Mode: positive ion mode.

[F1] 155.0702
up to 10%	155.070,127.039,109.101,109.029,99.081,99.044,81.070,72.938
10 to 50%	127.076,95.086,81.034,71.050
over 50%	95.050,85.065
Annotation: Ion formula C8H11O3+; adduct and structure open. Estimated probability 1.00. Observed at 595 s.
Assigned peaks: 71.050 C4H7O+ (loss of C4H4O2) | 81.034 C5H5O+ (loss of C3H6O2) | 81.070 C6H9+ (loss of C2H2O3) | 85.065 C5H9O+ (loss of C3H2O2) | 95.050 C6H7O+ (loss of C2H4O2) | 99.044 C5H7O2+ (loss of C3H4O) | 99.081 C6H11O+ (loss of C2O2) | 109.029 C6H5O2+ (loss of C2H6O) | 127.039 C6H7O3+ (loss of C2H4) | 127.076 C7H11O2+ (loss of CO) | 155.070 C8H11O3+ precursor

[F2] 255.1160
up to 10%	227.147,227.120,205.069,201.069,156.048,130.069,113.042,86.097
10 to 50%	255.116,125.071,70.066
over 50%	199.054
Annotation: Ion formula C12H19N2O2S+; adduct and structure open. Estimated probability 0.99. Observed at 578 s.
Assigned peaks: 70.066 C4H8N+ | 86.097 C5H12N+ | 113.042 C6H9S+ | 125.071 C6H9N2O+ | 130.069 C6H12NS+ | 156.048 C7H10NOS+ (loss of C5H9NO) | 199.054 C8H11N2O2S+ (loss of C4H8) | 201.069 C8H13N2O2S+ (loss of C4H6) | 255.116 C12H19N2O2S+ precursor

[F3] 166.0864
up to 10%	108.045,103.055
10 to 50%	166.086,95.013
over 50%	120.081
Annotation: Phenylalanine, C9H11NO2, [M+H]+, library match (level 2). SMILES NC(Cc1ccccc1)C(=O)O. Observed at 571 s.
Assigned peaks: 103.055 C8H7+ (loss of CH5NO2) | 120.081 C8H10N+ (loss of CH2O2) | 166.086 C9H12NO2+ precursor

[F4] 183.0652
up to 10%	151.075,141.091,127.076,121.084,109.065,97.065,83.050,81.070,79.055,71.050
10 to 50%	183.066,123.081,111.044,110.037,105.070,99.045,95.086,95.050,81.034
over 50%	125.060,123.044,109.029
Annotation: Ion formula C9H11O4+; adduct and structure open. Estimated probability 1.00. Observed at 564 s.
Assigned peaks: 71.050 C4H7O+ | 79.055 C6H7+ | 81.034 C5H5O+ | 81.070 C6H9+ | 83.050 C5H7O+ | 95.050 C6H7O+ (loss of C3H4O3) | 95.086 C7H11+ (loss of C2O4) | 97.065 C6H9O+ (loss of C3H2O3) | 99.045 C5H7O2+ (loss of C4H4O2) | 105.070 C8H9+ (loss of CH2O4) | 109.029 C6H5O2+ (loss of C3H6O2) | 109.065 C7H9O+ (loss of C2H2O3) | 110.037 C6H6O2+• | 111.044 C6H7O2+ (loss of C3H4O2) | 123.044 C7H7O2+ (loss of C2H4O2) | 125.060 C7H9O2+ (loss of C2H2O2) | 127.076 C7H11O2+ (loss of C2O2) | 183.066 C9H11O4+ precursor

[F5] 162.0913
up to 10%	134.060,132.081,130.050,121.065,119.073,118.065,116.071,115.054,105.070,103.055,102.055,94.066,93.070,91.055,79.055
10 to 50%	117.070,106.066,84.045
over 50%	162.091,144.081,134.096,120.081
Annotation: Ion formula C10H12NO+; adduct and structure open. Estimated probability 1.00. Observed at 593 s.
Assigned peaks: 79.055 C6H7+ (loss of C4H5NO) | 84.045 C4H6NO+ (loss of C6H6) | 91.055 C7H7+ (loss of C3H5NO) | 93.070 C7H9+ (loss of C3H3NO) | 94.066 C6H8N+ (loss of C4H4O) | 103.055 C8H7+ (loss of C2H5NO) | 105.070 C8H9+ (loss of C2H3NO) | 106.066 C7H8N+ (loss of C3H4O) | 115.054 C9H7+ (loss of CH5NO) | 117.070 C9H9+ (loss of CH3NO) | 118.065 C8H8N+ (loss of C2H4O) | 120.081 C8H10N+ (loss of C2H2O) | 121.065 C8H9O+ (loss of C2H3N) | 132.081 C9H10N+ (loss of CH2O) | 134.060 C8H8NO+ (loss of C2H4) | 134.096 C9H12N+ (loss of CO) | 144.081 C10H10N+ (loss of H2O) | 162.091 C10H12NO+ precursor

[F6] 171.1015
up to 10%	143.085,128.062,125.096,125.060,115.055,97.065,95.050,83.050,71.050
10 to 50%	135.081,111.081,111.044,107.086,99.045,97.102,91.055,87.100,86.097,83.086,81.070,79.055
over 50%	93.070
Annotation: Precursor ion composition C9H15O3+; no structure assigned. Observed at 596 s.
Assigned peaks: 71.050 C4H7O+ | 79.055 C6H7+ (loss of C3H8O3) | 81.070 C6H9+ (loss of C3H6O3) | 83.050 C5H7O+ (loss of C4H8O2) | 83.086 C6H11+ (loss of C3H4O3) | 91.055 C7H7+ (loss of C2H8O3) | 93.070 C7H9+ (loss of C2H6O3) | 95.050 C6H7O+ (loss of C3H8O2) | 97.065 C6H9O+ (loss of C3H6O2) | 97.102 C7H13+ (loss of C2H2O3) | 99.045 C5H7O2+ (loss of C4H8O) | 107.086 C8H11+ (loss of CH2O2 + H2O) | 111.044 C6H7O2+ (loss of C3H8O) | 111.081 C7H11O+ (loss of C2H4O2) | 125.060 C7H9O2+ (loss of C2H6O) | 125.096 C8H13O+ (loss of CH2O2) | 135.081 C9H11O+ (loss of 2 H2O)

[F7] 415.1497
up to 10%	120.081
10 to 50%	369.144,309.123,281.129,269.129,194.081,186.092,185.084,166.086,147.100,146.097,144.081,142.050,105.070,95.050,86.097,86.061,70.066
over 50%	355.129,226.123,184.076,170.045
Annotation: Formula C21H22N2O7 ([M+H]+), rings plus double bonds: 12. No structure assigned. Observed at 597 s.
Assigned peaks: 70.066 C4H8N+ | 86.061 C4H8NO+ | 86.097 C5H12N+ | 95.050 C6H7O+ | 105.070 C8H9+ | 120.081 C8H10N+ | 142.050 C6H8NO3+ | 144.081 C10H10N+ | 146.097 C10H12N+ | 166.086 C9H12NO2+ | 170.045 C7H8NO4+ | 184.076 C12H10NO+ | 185.084 C12H11NO+• | 186.092 C12H12NO+ | 194.081 C10H12NO3+ | 226.123 C15H16NO+ | 269.129 C16H17N2O2+ | 281.129 C17H17N2O2+ | 309.123 C18H17N2O3+ | 355.129 C19H19N2O5+ (loss of C2H4O2)

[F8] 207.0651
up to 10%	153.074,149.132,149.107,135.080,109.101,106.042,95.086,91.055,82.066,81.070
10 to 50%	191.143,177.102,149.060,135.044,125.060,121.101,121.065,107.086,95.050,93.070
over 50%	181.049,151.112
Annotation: Ion formula C11H11O4+; adduct and structure open. Estimated probability 0.98. Observed at 591 s.
Assigned peaks: 91.055 C7H7+ | 93.070 C7H9+ | 95.050 C6H7O+ | 107.086 C8H11+ (loss of C3O4) | 121.065 C8H9O+ (loss of C3H2O3) | 125.060 C7H9O2+ (loss of C4H2O2) | 135.044 C8H7O2+ (loss of C3H4O2) | 135.080 C9H11O+ (loss of C2O3) | 149.060 C9H9O2+ (loss of C2H2O2) | 181.049 C9H9O4+ (loss of C2H2)

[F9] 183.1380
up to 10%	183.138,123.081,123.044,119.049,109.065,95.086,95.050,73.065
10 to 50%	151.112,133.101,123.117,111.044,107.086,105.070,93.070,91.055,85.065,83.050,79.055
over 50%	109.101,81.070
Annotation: Level 3: related to the [M+H-H2O]+ ion of 3-hydroxy-4-decenoic acid, CCCCCC=CC(O)CC(=O)O, with +CH2 (+14.0157 Da). That gives C11H19O2+. Likely change: one more CH2 (methylated form or homolog). Treat the relationship as a lead only. Observed at 588 s.
Assigned peaks: 79.055 C6H7+ | 81.070 C6H9+ | 83.050 C5H7O+ | 85.065 C5H9O+ (loss of C6H10O) | 91.055 C7H7+ (loss of C4H12O2) | 93.070 C7H9+ (loss of C4H10O2) | 95.050 C6H7O+ (loss of C5H12O) | 95.086 C7H11+ (loss of C4H8O2) | 105.070 C8H9+ (loss of C3H10O2) | 107.086 C8H11+ (loss of C3H8O2) | 109.065 C7H9O+ (loss of C4H10O) | 109.101 C8H13+ (loss of C3H6O2) | 111.044 C6H7O2+ (loss of C5H12) | 123.081 C8H11O+ (loss of C3H8O) | 123.117 C9H15+ (loss of C2H4O2) | 133.101 C10H13+ (loss of CH6O2) | 151.112 C10H15O+ (loss of CH4O) | 183.138 C11H19O2+ precursor

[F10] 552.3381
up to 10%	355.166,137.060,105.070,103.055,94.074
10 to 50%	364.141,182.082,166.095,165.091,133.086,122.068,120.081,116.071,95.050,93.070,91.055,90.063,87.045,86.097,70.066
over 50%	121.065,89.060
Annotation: Ion formula C26H50NO11+; adduct and structure open. Likely class: Phenol ethers. Estimated probability 0.99. Observed at 582 s.
Assigned peaks: 87.045 C4H7O2+ | 89.060 C4H9O2+ | 91.055 C7H7+ | 93.070 C7H9+ | 95.050 C6H7O+ | 103.055 C8H7+ | 105.070 C8H9+ | 121.065 C8H9O+ | 133.086 C6H13O3+ | 137.060 C8H9O2+ | 165.091 C10H13O2+ | 182.082 C9H12NO3+

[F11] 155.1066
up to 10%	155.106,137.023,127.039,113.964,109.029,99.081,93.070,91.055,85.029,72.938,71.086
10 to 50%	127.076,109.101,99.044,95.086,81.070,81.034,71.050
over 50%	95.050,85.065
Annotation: Ion formula C9H15O2+; adduct and structure open. Estimated probability 1.00. Observed at 593 s.
Assigned peaks: 71.050 C4H7O+ (loss of C5H8O) | 71.086 C5H11+ (loss of C4H4O2) | 81.034 C5H5O+ (loss of C4H10O) | 81.070 C6H9+ (loss of C3H6O2) | 85.029 C4H5O2+ (loss of C5H10) | 85.065 C5H9O+ (loss of C4H6O) | 91.055 C7H7+ (loss of C2H8O2) | 93.070 C7H9+ (loss of C2H6O2) | 95.050 C6H7O+ (loss of C3H8O) | 95.086 C7H11+ (loss of C2H4O2) | 99.044 C5H7O2+ (loss of C4H8) | 99.081 C6H11O+ (loss of C3H4O) | 109.101 C8H13+ (loss of CH2O2) | 127.076 C7H11O2+ (loss of C2H4) | 155.106 C9H15O2+ precursor

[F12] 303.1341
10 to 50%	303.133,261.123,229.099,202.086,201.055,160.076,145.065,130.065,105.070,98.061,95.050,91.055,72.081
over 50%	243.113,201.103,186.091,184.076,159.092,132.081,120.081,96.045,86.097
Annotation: Level 4: C16H18N2O4 | [M+H]+. Observed at 566 s.
Assigned peaks: 72.081 C4H10N+ | 86.097 C5H12N+ | 91.055 C7H7+ | 95.050 C6H7O+ | 96.045 C5H6NO+ | 98.061 C5H8NO+ | 105.070 C8H9+ | 120.081 C8H10N+ | 130.065 C9H8N+ | 132.081 C9H10N+ | 145.065 C10H9O+ | 159.092 C10H11N2+ | 160.076 C10H10NO+ | 184.076 C12H10NO+ | 186.091 C12H12NO+ | 201.055 C12H9O3+ | 201.103 C12H13N2O+ | 202.086 C12H12NO2+ | 229.099 C13H13N2O2+ (loss of C3H6O2) | 243.113 C14H15N2O2+ (loss of C2H4O2) | 303.133 C16H19N2O4+ precursor

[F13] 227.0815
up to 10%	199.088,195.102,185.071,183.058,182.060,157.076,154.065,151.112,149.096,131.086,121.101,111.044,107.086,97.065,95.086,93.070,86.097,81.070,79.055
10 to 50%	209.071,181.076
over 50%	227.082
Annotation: Likely formula C13H10N2O2 ([M+H]+, ion C13H11N2O2+). Estimated probability 0.94. Observed at 598 s.
Assigned peaks: 79.055 C6H7+ | 111.044 C6H7O2+ | 131.086 C10H11+ (loss of C3N2O2) | 154.065 C11H8N+ (loss of C2H3NO2) | 157.076 C10H9N2+ (loss of C3H2O2) | 181.076 C12H9N2+ (loss of CH2O2) | 182.060 C12H8NO+ (loss of CH3NO) | 185.071 C11H9N2O+ (loss of C2H2O) | 199.088 C12H11N2O+ (loss of CO) | 209.071 C13H9N2O+ (loss of H2O) | 227.082 C13H11N2O2+ precursor
Possible structures for C13H10N2O2 [M+H]+ (probability): Sphecoline G, CC(=O)c1nc(O)cc2c1[nH]c1ccccc12 7% | 9-aminoacridine-1,3-diol, Nc1c2ccccc2nc2cc(O)cc(O)c12 5% | other 88%

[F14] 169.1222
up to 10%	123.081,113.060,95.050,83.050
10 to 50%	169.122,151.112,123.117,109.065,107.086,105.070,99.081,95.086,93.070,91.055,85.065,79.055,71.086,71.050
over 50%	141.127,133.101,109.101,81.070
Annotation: Ion formula C10H17O2+; adduct and structure open. Estimated probability 1.00. Observed at 584 s.
Assigned peaks: 71.050 C4H7O+ (loss of C6H10O) | 71.086 C5H11+ (loss of C5H6O2) | 79.055 C6H7+ (loss of C4H10O2) | 81.070 C6H9+ (loss of C4H8O2) | 83.050 C5H7O+ (loss of C5H10O) | 85.065 C5H9O+ (loss of C5H8O) | 91.055 C7H7+ (loss of C3H10O2) | 93.070 C7H9+ (loss of C3H8O2) | 95.050 C6H7O+ (loss of C4H10O) | 95.086 C7H11+ (loss of C3H6O2) | 99.081 C6H11O+ (loss of C4H6O) | 105.070 C8H9+ (loss of C2H8O2) | 107.086 C8H11+ (loss of C2H6O2) | 109.065 C7H9O+ (loss of C3H8O) | 109.101 C8H13+ (loss of C2H4O2) | 113.060 C6H9O2+ (loss of C4H8) | 123.081 C8H11O+ (loss of C2H6O) | 123.117 C9H15+ (loss of CH2O2) | 133.101 C10H13+ (loss of 2 H2O) | 141.127 C9H17O+ (loss of CO) | 151.112 C10H15O+ (loss of H2O) | 169.122 C10H17O2+ precursor

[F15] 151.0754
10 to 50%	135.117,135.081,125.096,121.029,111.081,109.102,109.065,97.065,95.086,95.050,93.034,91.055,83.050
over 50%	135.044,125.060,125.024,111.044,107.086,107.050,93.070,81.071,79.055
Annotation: Ion formula C9H11O2+; adduct and structure open. Estimated probability 1.00. Observed at 569 s.
Assigned peaks: 79.055 C6H7+ (loss of C3H4O2) | 81.071 C6H9+ (loss of C3H2O2) | 83.050 C5H7O+ (loss of C4H4O) | 91.055 C7H7+ (loss of C2H4O2) | 93.034 C6H5O+ (loss of C3H6O) | 93.070 C7H9+ (loss of C2H2O2) | 95.050 C6H7O+ (loss of C3H4O) | 95.086 C7H11+ (loss of C2O2) | 97.065 C6H9O+ (loss of C3H2O) | 107.050 C7H7O+ (loss of C2H4O) | 107.086 C8H11+ (loss of CO2) | 109.065 C7H9O+ (loss of C2H2O) | 111.044 C6H7O2+ (loss of C3H4) | 121.029 C7H5O2+ (loss of C2H6) | 125.060 C7H9O2+ (loss of C2H2) | 135.044 C8H7O2+ (loss of CH4)

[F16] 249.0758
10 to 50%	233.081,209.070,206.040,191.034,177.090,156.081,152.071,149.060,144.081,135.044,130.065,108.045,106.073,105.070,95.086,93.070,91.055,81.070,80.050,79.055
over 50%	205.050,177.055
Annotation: Ion formula C13H13O5+; adduct and structure open. Estimated probability 0.98. Observed at 597 s.
Assigned peaks: 79.055 C6H7+ | 81.070 C6H9+ | 91.055 C7H7+ | 93.070 C7H9+ | 105.070 C8H9+ | 135.044 C8H7O2+ | 149.060 C9H9O2+ | 177.055 C10H9O3+ (loss of C3H4O2) | 191.034 C10H7O4+ (loss of C3H6O) | 205.050 C11H9O4+ (loss of C2H4O)

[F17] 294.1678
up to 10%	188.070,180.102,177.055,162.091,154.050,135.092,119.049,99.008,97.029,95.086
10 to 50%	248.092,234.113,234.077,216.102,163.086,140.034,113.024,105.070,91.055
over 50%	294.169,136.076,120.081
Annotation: Ion formula C14H25NNaO4+; adduct and structure open. Another ion of the same compound would help confirm this. Estimated probability 0.92. Observed at 560 s.
Assigned peaks: 91.055 C7H7+ | 95.086 C7H11+ | 97.029 C5H5O2+ | 99.008 C4H3O3+ | 105.070 C8H9+ | 113.024 C5H5O3+ | 119.049 C8H7O+ | 120.081 C8H10N+ | 136.076 C8H10NO+ | 140.034 C6H6NO3+ | 154.050 C7H8NO3+ | 180.102 C10H14NO2+ | 294.169 C14H25NNaO4+ precursor

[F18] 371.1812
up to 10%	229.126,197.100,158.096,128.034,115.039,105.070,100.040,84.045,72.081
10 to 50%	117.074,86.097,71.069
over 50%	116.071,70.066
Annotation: Likely formula C17H26N2O7 ([M+H]+, ion C17H27N2O7+). Estimated probability 0.91. Observed at 581 s.
Assigned peaks: 70.066 C4H8N+ | 72.081 C4H10N+ | 84.045 C4H6NO+ | 86.097 C5H12N+ | 100.040 C4H6NO2+ | 105.070 C8H9+ | 115.039 C5H7O3+ | 116.071 C5H10NO2+ | 128.034 C5H6NO3+ | 158.096 C11H12N+
Possible structures for C17H26N2O7 [M+H]+ (probability): CCOC(=O)C1OC1C(=O)NC(C(=O)N1CCCC1C(=O)O)C(C)CC 14% | other 86%

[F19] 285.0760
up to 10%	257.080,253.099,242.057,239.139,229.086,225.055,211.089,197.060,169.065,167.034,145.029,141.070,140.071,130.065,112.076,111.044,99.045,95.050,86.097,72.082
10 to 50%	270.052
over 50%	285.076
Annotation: C16H13O5+ fits the precursor and fragments; [M+H]+ of C16H12O5. Structure not assigned. Observed at 573 s.
Assigned peaks: 95.050 C6H7O+ | 99.045 C5H7O2+ | 111.044 C6H7O2+ | 141.070 C11H9+ | 145.029 C9H5O2+ | 167.034 C8H7O4+ | 169.065 C12H9O+ | 197.060 C13H9O2+ (loss of C3H4O3) | 225.055 C14H9O3+ (loss of C2H4O2) | 229.086 C14H13O3+ (loss of C2O2) | 242.057 C14H10O4+• | 270.052 C15H10O5+• | 285.076 C16H13O5+ precursor

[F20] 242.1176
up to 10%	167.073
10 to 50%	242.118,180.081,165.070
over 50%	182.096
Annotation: Likely formula C15H15NO2 ([M+H]+, ion C15H16NO2+). Estimated probability 0.97. Observed at 597 s.
Assigned peaks: 165.070 C13H9+ (loss of C2H7NO2) | 180.081 C13H10N+ (loss of C2H6O2) | 182.096 C13H12N+ (loss of C2H4O2) | 242.118 C15H16NO2+ precursor

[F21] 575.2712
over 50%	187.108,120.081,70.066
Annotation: Unknown. Observed at 594 s.

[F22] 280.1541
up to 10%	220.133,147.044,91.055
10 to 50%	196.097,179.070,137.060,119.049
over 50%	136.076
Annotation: Ion formula C15H22NO4+; adduct and structure open. Likely class: Carboxylic acids and derivatives. Estimated probability 1.00. Observed at 570 s.
Assigned peaks: 91.055 C7H7+ | 119.049 C8H7O+ | 136.076 C8H10NO+ | 137.060 C8H9O2+ | 147.044 C9H7O2+ | 179.070 C10H11O3+ | 196.097 C10H14NO3+ (loss of C5H8O) | 220.133 C13H18NO2+ (loss of C2H4O2)

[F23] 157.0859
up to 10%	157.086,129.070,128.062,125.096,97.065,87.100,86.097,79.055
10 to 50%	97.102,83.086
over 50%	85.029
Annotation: Ion formula C8H13O3+; adduct and structure open. Estimated probability 0.98. Observed at 583 s.
Assigned peaks: 79.055 C6H7+ (loss of C2H6O3) | 83.086 C6H11+ (loss of C2H2O3) | 85.029 C4H5O2+ (loss of C4H8O) | 97.065 C6H9O+ (loss of C2H4O2) | 157.086 C8H13O3+ precursor

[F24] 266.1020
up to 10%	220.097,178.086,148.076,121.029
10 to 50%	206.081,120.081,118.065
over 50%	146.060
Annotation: Ion formula C13H16NO5+; adduct and structure open. Estimated probability 0.99. Observed at 584 s.
Assigned peaks: 118.065 C8H8N+ | 120.081 C8H10N+ | 121.029 C7H5O2+ | 146.060 C9H8NO+ | 148.076 C9H10NO+ | 178.086 C10H12NO2+ (loss of C3H4O3) | 206.081 C11H12NO3+ (loss of C2H4O2) | 220.097 C12H14NO3+ (loss of CH2O2)

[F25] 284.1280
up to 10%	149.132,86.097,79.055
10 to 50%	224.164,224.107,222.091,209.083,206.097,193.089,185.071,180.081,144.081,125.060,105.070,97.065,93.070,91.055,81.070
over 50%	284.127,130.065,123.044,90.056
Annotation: Ion formula C17H18NO3+; adduct and structure open. Estimated probability 0.97. Observed at 585 s.
Assigned peaks: 79.055 C6H7+ | 81.070 C6H9+ | 86.097 C5H12N+ | 90.056 C3H8NO2+ | 91.055 C7H7+ | 93.070 C7H9+ | 97.065 C6H9O+ | 105.070 C8H9+ | 123.044 C7H7O2+ | 125.060 C7H9O2+ | 130.065 C9H8N+ | 144.081 C10H10N+ | 180.081 C13H10N+ | 193.089 C14H11N+• | 206.097 C15H12N+ (loss of C2H6O3) | 209.083 C14H11NO+• | 222.091 C15H12NO+ (loss of C2H6O2) | 224.107 C15H14NO+ (loss of C2H4O2) | 284.127 C17H18NO3+ precursor

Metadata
Study organism: Streptomyces
Mass spectrometer: Q Exactive
This injection: genotype: wild type; extract: methanol
Data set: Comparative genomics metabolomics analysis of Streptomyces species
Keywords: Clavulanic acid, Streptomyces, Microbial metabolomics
